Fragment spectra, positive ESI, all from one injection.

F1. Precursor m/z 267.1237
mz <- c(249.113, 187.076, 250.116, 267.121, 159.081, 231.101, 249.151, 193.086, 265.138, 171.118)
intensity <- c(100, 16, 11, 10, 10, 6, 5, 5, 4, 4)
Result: Likely formula C14H18O5 ([M+H]+, ion C14H19O5+). (p = 0.92). Eluted at 2.5 min.
Peak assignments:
- 267.121 C14H19O5+ precursor
- 249.113 C14H17O4+ (H2O lost)
- 231.101 C14H15O3+ (2 H2O lost)
- 193.086 C11H13O3+ (C3H6O2 lost)
- 187.076 C12H11O2+ (C2H8O3 lost)
- 171.118 C13H15+ (CH4O5 lost)
- 159.081 C11H11O+

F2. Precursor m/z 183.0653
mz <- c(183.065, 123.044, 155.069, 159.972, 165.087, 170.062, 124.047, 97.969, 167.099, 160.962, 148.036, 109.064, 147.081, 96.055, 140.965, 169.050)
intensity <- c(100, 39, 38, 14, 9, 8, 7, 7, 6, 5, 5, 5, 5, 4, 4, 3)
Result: Likely formula C9H10O4 ([M+H]+, ion C9H11O4+). (p = 0.95). Eluted at 2.6 min.
Peak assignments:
- 183.065 C9H11O4+ precursor
- 169.050 C8H9O4+ (CH2 lost)
- 155.069 C8H11O3+ (CO lost)
- 123.044 C7H7O2+ (C2H4O2 lost)
- 109.064 C7H9O+ (C2H2O3 lost)
Ranked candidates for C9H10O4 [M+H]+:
- Syringaldehyde, COc1cc(C=O)cc(OC)c1O, p=0.12
- COC(=O)C12C=CC(C=CC1)OO2, p=0.03
- something else, p=0.85

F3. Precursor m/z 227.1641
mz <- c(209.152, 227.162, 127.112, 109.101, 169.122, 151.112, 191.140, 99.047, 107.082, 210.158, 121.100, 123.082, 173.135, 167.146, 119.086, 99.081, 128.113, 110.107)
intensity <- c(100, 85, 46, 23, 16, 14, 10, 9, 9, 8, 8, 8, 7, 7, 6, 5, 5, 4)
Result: Likely formula C13H22O3 ([M+H]+, ion C13H23O3+). (p = 0.96). Eluted at 2.9 min.
Peak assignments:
- 227.162 C13H23O3+ precursor
- 209.152 C13H21O2+ (H2O lost)
- 169.122 C10H17O2+ (C3H6O lost)
- 151.112 C10H15O+ (C3H8O2 lost)
- 127.112 C8H15O+
- 123.082 C8H11O+
- 121.100 C9H13+
- 119.086 C9H11+
- 109.101 C8H13+
- 99.081 C6H11O+
Ranked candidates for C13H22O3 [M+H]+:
- 6,6-dimethyl-2,5,10-undecanetrione, CC(=O)CCCC(C)(C)C(=O)CCC(C)=O, p=0.24
- something else, p=0.76

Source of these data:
MS platform: maXis
Run type: blank
Title: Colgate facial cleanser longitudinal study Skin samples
